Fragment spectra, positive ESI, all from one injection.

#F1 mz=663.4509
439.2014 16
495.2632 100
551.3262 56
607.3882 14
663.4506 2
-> Putatively Tris(2,4-di-tert-butylphenyl)phosphate (C42H63O4P, [M+H]+): CC(C)(C)c1ccc(OP(=O)(Oc2ccc(C(C)(C)C)cc2C(C)(C)C)Oc2ccc(C(C)(C)C)cc2C(C)(C)C)c(C(C)(C)C)c1. RT 59.4 min.
Fragment ions: 663.4506 = C42H64O4P+ precursor | 607.3882 = C38H56O4P+ loss of C4H8 | 551.3262 = C34H48O4P+ loss of C8H16 | 495.2632 = C30H40O4P+ loss of C12H24 | 439.2014 = C26H32O4P+

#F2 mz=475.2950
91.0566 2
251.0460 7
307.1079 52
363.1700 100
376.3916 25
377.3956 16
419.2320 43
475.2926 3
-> Likely formula C28H43O4P ([M+H]+, ion C28H44O4P+). RT 59.5 min.
Fragment ions: 475.2926 = C28H44O4P+ precursor | 419.2320 = C24H36O4P+ loss of C4H8 | 363.1700 = C20H28O4P+ loss of C8H16 | 307.1079 = C16H20O4P+ loss of C12H24 | 251.0460 = C12H12O4P+
Possible structures for C28H43O4P [M+H]+ (probability): bis(2,4-ditert-butylphenyl) hydrogen phosphate, CC(C)(C)c1ccc(OP(=O)(O)Oc2ccc(C(C)(C)C)cc2C(C)(C)C)c(C(C)(C)C)c1, p=0.35 | not listed, p=0.65

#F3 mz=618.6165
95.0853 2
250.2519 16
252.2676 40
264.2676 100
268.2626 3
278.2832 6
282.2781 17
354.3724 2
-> [M+H-H2O]+ of Cer 18:1;O2/23:0, C41H81NO3 (rule-based lipid annotation). RT 59.6 min.
Fragment ions: 282.2781 = C18H36NO+ | 278.2832 = C19H36N+ | 264.2676 = C18H34N+ | 252.2676 = C17H34N+ | 250.2519 = C17H32N+

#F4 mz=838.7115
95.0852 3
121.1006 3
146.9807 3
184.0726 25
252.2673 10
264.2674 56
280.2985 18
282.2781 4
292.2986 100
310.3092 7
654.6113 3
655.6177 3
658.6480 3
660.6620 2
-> hexosylceramide; HexCer 44:2;O2; C50H95NO8; [M+H]+. Only the total of carbons and double bonds is known. RT 59.7 min.
Fragment ions: 310.3092 = C20H40NO+ | 292.2986 = C20H38N+ | 280.2985 = C19H38N+ | 264.2674 = C18H34N+ | 252.2673 = C17H34N+

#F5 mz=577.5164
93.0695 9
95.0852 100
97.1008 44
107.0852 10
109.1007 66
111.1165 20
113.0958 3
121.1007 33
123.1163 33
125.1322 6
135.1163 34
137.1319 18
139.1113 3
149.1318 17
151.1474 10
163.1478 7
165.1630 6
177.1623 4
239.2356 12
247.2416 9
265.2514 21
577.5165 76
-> Composition C37H69O4+; not identified further. Likely class: Glycerolipids. RT 59.7 min.
Fragment ions: 577.5165 = C37H69O4+ precursor | 265.2514 = C18H33O+ | 247.2416 = C18H31+ | 239.2356 = C16H31O+ | 165.1630 = C12H21+ | 163.1478 = C12H19+ | 151.1474 = C11H19+ | 149.1318 = C11H17+ | 137.1319 = C10H17+ | 135.1163 = C10H15+ | 125.1322 = C9H17+ | 123.1163 = C9H15+ | 121.1007 = C9H13+ | 111.1165 = C8H15+ | 109.1007 = C8H13+ | 107.0852 = C8H11+ | 97.1008 = C7H13+ | 95.0852 = C7H11+ | 93.0695 = C7H9+

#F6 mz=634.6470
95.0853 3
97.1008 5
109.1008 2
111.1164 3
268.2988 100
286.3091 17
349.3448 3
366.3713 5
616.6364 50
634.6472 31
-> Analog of Cer 42:1;O2; mass difference -15.9949, -O. So [M+H]+ of C42H83NO2. Most simply one oxygen fewer (a deoxy form), position undetermined. The scaffold is a hypothesis. RT 59.8 min.
Fragment ions: 634.6472 = C42H84NO2+ precursor | 616.6364 = C42H82NO+ loss of H2O | 366.3713 = C24H48NO+ | 349.3448 = C24H45O+ | 286.3091 = C18H40NO+ | 268.2988 = C18H38N+ | 111.1164 = C8H15+ | 109.1008 = C8H13+ | 97.1008 = C7H13+ | 95.0853 = C7H11+

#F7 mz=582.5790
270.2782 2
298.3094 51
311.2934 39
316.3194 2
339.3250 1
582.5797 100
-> Composition C37H76NO3+; not identified further. RT 60.0 min.
Fragment ions: 582.5797 = C37H76NO3+ precursor | 311.2934 = C20H39O2+ | 298.3094 = C19H40NO+

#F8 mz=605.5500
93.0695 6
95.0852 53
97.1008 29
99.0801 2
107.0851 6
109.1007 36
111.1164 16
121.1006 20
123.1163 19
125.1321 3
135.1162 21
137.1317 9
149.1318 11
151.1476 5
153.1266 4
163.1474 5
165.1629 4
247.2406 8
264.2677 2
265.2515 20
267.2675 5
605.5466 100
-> Composition C39H73O4+; not identified further. RT 60.2 min.
Fragment ions: 605.5466 = C39H73O4+ precursor | 267.2675 = C18H35O+ | 265.2515 = C18H33O+ | 247.2406 = C18H31+ | 165.1629 = C12H21+ | 163.1474 = C12H19+ | 153.1266 = C10H17O+ | 151.1476 = C11H19+ | 149.1318 = C11H17+ | 137.1317 = C10H17+ | 135.1162 = C10H15+ | 125.1321 = C9H17+ | 123.1163 = C9H15+ | 121.1006 = C9H13+ | 111.1164 = C8H15+ | 109.1007 = C8H13+ | 107.0851 = C8H11+ | 97.1008 = C7H13+ | 95.0852 = C7H11+ | 93.0695 = C7H9+

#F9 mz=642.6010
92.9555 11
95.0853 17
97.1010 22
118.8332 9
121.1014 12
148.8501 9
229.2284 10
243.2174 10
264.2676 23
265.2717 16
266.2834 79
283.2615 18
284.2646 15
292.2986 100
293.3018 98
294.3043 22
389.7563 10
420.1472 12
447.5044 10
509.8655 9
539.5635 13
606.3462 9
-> Composition C39H80NO5+; not identified further. Likely class: Sphingolipids. RT 60.3 min.
Fragment ions: 292.2986 = C20H38N+ | 283.2615 = C18H35O2+ | 266.2834 = C18H36N+ | 264.2676 = C18H34N+ | 121.1014 = C9H13+ | 97.1010 = C7H13+ | 95.0853 = C7H11+

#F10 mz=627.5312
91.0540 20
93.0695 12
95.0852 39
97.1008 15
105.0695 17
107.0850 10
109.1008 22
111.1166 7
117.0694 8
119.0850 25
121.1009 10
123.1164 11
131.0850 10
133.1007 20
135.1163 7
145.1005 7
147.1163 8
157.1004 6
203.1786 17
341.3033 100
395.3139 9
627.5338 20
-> Likely formula C41H72O5 ([M+H-H2O]+, ion C41H71O4+). RT 60.3 min.
Fragment ions: 627.5338 = C41H71O4+ precursor | 395.3139 = C24H43O4+ | 341.3033 = C21H41O3+ | 203.1786 = C15H23+ | 157.1004 = C12H13+ | 147.1163 = C11H15+ | 145.1005 = C11H13+ | 135.1163 = C10H15+ | 133.1007 = C10H13+ | 131.0850 = C10H11+ | 123.1164 = C9H15+ | 121.1009 = C9H13+ | 119.0850 = C9H11+ | 117.0694 = C9H9+ | 111.1166 = C8H15+ | 109.1008 = C8H13+ | 107.0850 = C8H11+ | 105.0695 = C8H9+ | 97.1008 = C7H13+ | 95.0852 = C7H11+ | 93.0695 = C7H9+ | 91.0540 = C7H7+

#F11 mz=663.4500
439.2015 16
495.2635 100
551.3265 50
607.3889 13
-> Tris(2,4-di-tert-butylphenyl)phosphate, C42H63O4P, [M+H]+, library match (level 2). SMILES c1cc(OP(=O)(Oc2ccc(C(C)(C)C)cc2C(C)(C)C)Oc2ccc(C(C)(C)C)cc2C(C)(C)C)c(C(C)(C)C)cc1C(C)(C)C. RT 60.5 min.
Fragment ions: 607.3889 = C38H56O4P+ loss of C4H8 | 551.3265 = C34H48O4P+ loss of C8H16 | 495.2635 = C30H40O4P+ loss of C12H24 | 439.2015 = C26H32O4P+

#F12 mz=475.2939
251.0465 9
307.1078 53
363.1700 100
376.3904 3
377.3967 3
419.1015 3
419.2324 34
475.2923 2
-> Likely formula C28H43O4P ([M+H]+, ion C28H44O4P+). RT 60.5 min.
Fragment ions: 475.2923 = C28H44O4P+ precursor | 419.2324 = C24H36O4P+ loss of C4H8 | 363.1700 = C20H28O4P+ loss of C8H16 | 307.1078 = C16H20O4P+ loss of C12H24 | 251.0465 = C12H12O4P+
Possible structures for C28H43O4P [M+H]+ (probability): bis(2,4-ditert-butylphenyl) hydrogen phosphate, CC(C)(C)c1ccc(OP(=O)(O)Oc2ccc(C(C)(C)C)cc2C(C)(C)C)c(C(C)(C)C)c1, p=0.36 | not listed, p=0.64

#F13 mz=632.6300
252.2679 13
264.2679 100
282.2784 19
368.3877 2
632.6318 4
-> Composition C42H82NO2+; not identified further. RT 60.6 min.
Fragment ions: 632.6318 = C42H82NO2+ precursor | 282.2784 = C18H36NO+ | 264.2679 = C18H34N+ | 252.2679 = C17H34N+

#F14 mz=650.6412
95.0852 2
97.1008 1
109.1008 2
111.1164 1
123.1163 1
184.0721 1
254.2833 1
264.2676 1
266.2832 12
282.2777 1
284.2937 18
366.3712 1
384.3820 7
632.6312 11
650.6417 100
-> Composition C42H84NO3+; not identified further. RT 60.6 min.
Fragment ions: 650.6417 = C42H84NO3+ precursor | 632.6312 = C42H82NO2+ loss of H2O | 384.3820 = C24H50NO2+ | 366.3712 = C24H48NO+ | 284.2937 = C18H38NO+ | 266.2832 = C18H36N+ | 264.2676 = C18H34N+ | 254.2833 = C17H36N+ | 123.1163 = C9H15+ | 111.1164 = C8H15+ | 109.1008 = C8H13+ | 97.1008 = C7H13+ | 95.0852 = C7H11+

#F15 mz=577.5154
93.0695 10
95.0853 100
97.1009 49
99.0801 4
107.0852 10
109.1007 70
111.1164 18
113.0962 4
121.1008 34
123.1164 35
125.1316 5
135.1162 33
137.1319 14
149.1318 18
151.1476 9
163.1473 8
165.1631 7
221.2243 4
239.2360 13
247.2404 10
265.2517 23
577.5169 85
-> Composition C37H69O4+; not identified further. RT 60.8 min.
Fragment ions: 577.5169 = C37H69O4+ precursor | 265.2517 = C18H33O+ | 247.2404 = C18H31+ | 239.2360 = C16H31O+ | 165.1631 = C12H21+ | 163.1473 = C12H19+ | 151.1476 = C11H19+ | 149.1318 = C11H17+ | 137.1319 = C10H17+ | 135.1162 = C10H15+ | 125.1316 = C9H17+ | 123.1164 = C9H15+ | 121.1008 = C9H13+ | 111.1164 = C8H15+ | 109.1007 = C8H13+ | 107.0852 = C8H11+ | 97.1009 = C7H13+ | 95.0853 = C7H11+ | 93.0695 = C7H9+

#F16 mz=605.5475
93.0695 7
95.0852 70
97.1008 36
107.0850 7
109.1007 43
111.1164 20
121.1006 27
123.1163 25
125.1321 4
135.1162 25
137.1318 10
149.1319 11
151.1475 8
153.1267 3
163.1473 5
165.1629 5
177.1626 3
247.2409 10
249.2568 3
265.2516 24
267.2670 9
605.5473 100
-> Likely formula C39H74O5 ([M+H-H2O]+, ion C39H73O4+). RT 61.3 min.
Fragment ions: 605.5473 = C39H73O4+ precursor | 267.2670 = C18H35O+ | 265.2516 = C18H33O+ | 247.2409 = C18H31+ | 177.1626 = C13H21+ | 165.1629 = C12H21+ | 163.1473 = C12H19+ | 153.1267 = C10H17O+ | 151.1475 = C11H19+ | 149.1319 = C11H17+ | 137.1318 = C10H17+ | 135.1162 = C10H15+ | 125.1321 = C9H17+ | 123.1163 = C9H15+ | 121.1006 = C9H13+ | 111.1164 = C8H15+ | 109.1007 = C8H13+ | 107.0850 = C8H11+ | 97.1008 = C7H13+ | 95.0852 = C7H11+ | 93.0695 = C7H9+

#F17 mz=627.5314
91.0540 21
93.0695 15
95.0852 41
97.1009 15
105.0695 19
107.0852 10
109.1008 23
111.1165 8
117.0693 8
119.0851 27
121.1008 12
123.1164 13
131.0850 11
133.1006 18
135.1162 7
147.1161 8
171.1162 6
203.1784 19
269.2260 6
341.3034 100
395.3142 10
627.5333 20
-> Likely formula C41H72O5 ([M+H-H2O]+, ion C41H71O4+). RT 61.4 min.
Fragment ions: 627.5333 = C41H71O4+ precursor | 395.3142 = C24H43O4+ | 341.3034 = C21H41O3+ | 269.2260 = C20H29+ | 203.1784 = C15H23+ | 171.1162 = C13H15+ | 147.1161 = C11H15+ | 135.1162 = C10H15+ | 133.1006 = C10H13+ | 131.0850 = C10H11+ | 123.1164 = C9H15+ | 121.1008 = C9H13+ | 119.0851 = C9H11+ | 117.0693 = C9H9+ | 111.1165 = C8H15+ | 109.1008 = C8H13+ | 107.0852 = C8H11+ | 105.0695 = C8H9+ | 97.1009 = C7H13+ | 95.0852 = C7H11+ | 93.0695 = C7H9+ | 91.0540 = C7H7+

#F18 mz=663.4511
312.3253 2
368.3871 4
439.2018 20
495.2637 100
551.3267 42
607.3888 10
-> Putatively Tris(2,4-di-tert-butylphenyl)phosphate (C42H63O4P, [M+H]+): CC(C)(C)c1ccc(OP(=O)(Oc2ccc(C(C)(C)C)cc2C(C)(C)C)Oc2ccc(C(C)(C)C)cc2C(C)(C)C)c(C(C)(C)C)c1. RT 61.6 min.
Fragment ions: 607.3888 = C38H56O4P+ loss of C4H8 | 551.3267 = C34H48O4P+ loss of C8H16 | 495.2637 = C30H40O4P+ loss of C12H24 | 439.2018 = C26H32O4P+

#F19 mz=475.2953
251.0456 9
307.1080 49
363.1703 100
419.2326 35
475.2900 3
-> Likely formula C28H43O4P ([M+H]+, ion C28H44O4P+). RT 61.6 min.
Fragment ions: 475.2900 = C28H44O4P+ precursor | 419.2326 = C24H36O4P+ loss of C4H8 | 363.1703 = C20H28O4P+ loss of C8H16 | 307.1080 = C16H20O4P+ loss of C12H24 | 251.0456 = C12H12O4P+
Possible structures for C28H43O4P [M+H]+ (probability): bis(2,4-ditert-butylphenyl) hydrogen phosphate, CC(C)(C)c1ccc(OP(=O)(O)Oc2ccc(C(C)(C)C)cc2C(C)(C)C)c(C(C)(C)C)c1, p=0.36 | not listed, p=0.64

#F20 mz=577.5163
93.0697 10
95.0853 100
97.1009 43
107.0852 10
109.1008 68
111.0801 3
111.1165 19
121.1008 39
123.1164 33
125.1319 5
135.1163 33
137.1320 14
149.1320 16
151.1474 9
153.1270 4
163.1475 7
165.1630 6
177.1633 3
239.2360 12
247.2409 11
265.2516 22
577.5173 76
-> Composition C37H69O4+; not identified further. Likely class: Glycerolipids. RT 61.8 min.
Fragment ions: 577.5173 = C37H69O4+ precursor | 265.2516 = C18H33O+ | 247.2409 = C18H31+ | 239.2360 = C16H31O+ | 165.1630 = C12H21+ | 163.1475 = C12H19+ | 153.1270 = C10H17O+ | 151.1474 = C11H19+ | 149.1320 = C11H17+ | 137.1320 = C10H17+ | 135.1163 = C10H15+ | 125.1319 = C9H17+ | 123.1164 = C9H15+ | 121.1008 = C9H13+ | 111.1165 = C8H15+ | 109.1008 = C8H13+ | 107.0852 = C8H11+ | 97.1009 = C7H13+ | 95.0853 = C7H11+ | 93.0697 = C7H9+

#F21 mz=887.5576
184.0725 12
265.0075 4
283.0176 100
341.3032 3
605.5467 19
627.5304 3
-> Likely formula C45H85O13P ([M+Na]+, ion C45H85NaO13P+). Likely class: Glycerophospholipids. RT 62.4 min.
Fragment ions: 283.0176 = C6H13NaO9P+ | 184.0725 = C9H12O4+•

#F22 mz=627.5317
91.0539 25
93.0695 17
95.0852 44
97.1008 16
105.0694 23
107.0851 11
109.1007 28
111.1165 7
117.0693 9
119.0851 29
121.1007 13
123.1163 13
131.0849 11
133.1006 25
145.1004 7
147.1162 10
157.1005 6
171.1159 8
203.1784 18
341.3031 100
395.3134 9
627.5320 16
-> Likely formula C41H72O5 ([M+H-H2O]+, ion C41H71O4+). RT 62.5 min.
Fragment ions: 627.5320 = C41H71O4+ precursor | 395.3134 = C24H43O4+ | 341.3031 = C21H41O3+ | 203.1784 = C15H23+ | 171.1159 = C13H15+ | 157.1005 = C12H13+ | 147.1162 = C11H15+ | 145.1004 = C11H13+ | 133.1006 = C10H13+ | 131.0849 = C10H11+ | 123.1163 = C9H15+ | 121.1007 = C9H13+ | 119.0851 = C9H11+ | 117.0693 = C9H9+ | 111.1165 = C8H15+ | 109.1007 = C8H13+ | 107.0851 = C8H11+ | 105.0694 = C8H9+ | 97.1008 = C7H13+ | 95.0852 = C7H11+ | 93.0695 = C7H9+ | 91.0539 = C7H7+

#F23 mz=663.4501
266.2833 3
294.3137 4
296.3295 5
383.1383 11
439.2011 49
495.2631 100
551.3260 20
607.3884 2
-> Putatively Tris(2,4-di-tert-butylphenyl)phosphate (C42H63O4P, [M+H]+): CC(C)(C)c1ccc(OP(=O)(Oc2ccc(C(C)(C)C)cc2C(C)(C)C)Oc2ccc(C(C)(C)C)cc2C(C)(C)C)c(C(C)(C)C)c1. RT 62.6 min.
Fragment ions: 607.3884 = C38H56O4P+ loss of C4H8 | 551.3260 = C34H48O4P+ loss of C8H16 | 495.2631 = C30H40O4P+ loss of C12H24 | 439.2011 = C26H32O4P+ | 383.1383 = C22H24O4P+

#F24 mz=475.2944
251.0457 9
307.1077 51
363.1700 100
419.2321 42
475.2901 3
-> Likely formula C28H43O4P ([M+H]+, ion C28H44O4P+). RT 62.7 min.
Fragment ions: 475.2901 = C28H44O4P+ precursor | 419.2321 = C24H36O4P+ loss of C4H8 | 363.1700 = C20H28O4P+ loss of C8H16 | 307.1077 = C16H20O4P+ loss of C12H24 | 251.0457 = C12H12O4P+
Possible structures for C28H43O4P [M+H]+ (probability): bis(2,4-ditert-butylphenyl) hydrogen phosphate, CC(C)(C)c1ccc(OP(=O)(O)Oc2ccc(C(C)(C)C)cc2C(C)(C)C)c(C(C)(C)C)c1, p=0.36 | not listed, p=0.64

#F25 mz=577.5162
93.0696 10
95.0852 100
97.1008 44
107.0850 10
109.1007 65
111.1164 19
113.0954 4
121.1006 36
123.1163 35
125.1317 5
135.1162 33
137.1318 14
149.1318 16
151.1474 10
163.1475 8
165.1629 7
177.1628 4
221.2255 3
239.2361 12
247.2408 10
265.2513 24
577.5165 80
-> Composition C37H69O4+; not identified further. Likely class: Glycerolipids. RT 62.9 min.
Fragment ions: 577.5165 = C37H69O4+ precursor | 265.2513 = C18H33O+ | 247.2408 = C18H31+ | 239.2361 = C16H31O+ | 165.1629 = C12H21+ | 163.1475 = C12H19+ | 151.1474 = C11H19+ | 149.1318 = C11H17+ | 137.1318 = C10H17+ | 135.1162 = C10H15+ | 125.1317 = C9H17+ | 123.1163 = C9H15+ | 121.1006 = C9H13+ | 111.1164 = C8H15+ | 109.1007 = C8H13+ | 107.0850 = C8H11+ | 97.1008 = C7H13+ | 95.0852 = C7H11+ | 93.0696 = C7H9+

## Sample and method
Sample origin: Homo sapiens
Mass spectrometer: LTQ Orbitrap Velos
Preparation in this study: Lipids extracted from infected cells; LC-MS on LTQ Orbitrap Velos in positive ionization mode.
Time: 24 h post-infection
Material: cells
Strain: 2B4
Dose: MOI 5
Method: lipidomics, positive ionization, LTQ Orbitrap Velos
Treatment: mock infection
Project: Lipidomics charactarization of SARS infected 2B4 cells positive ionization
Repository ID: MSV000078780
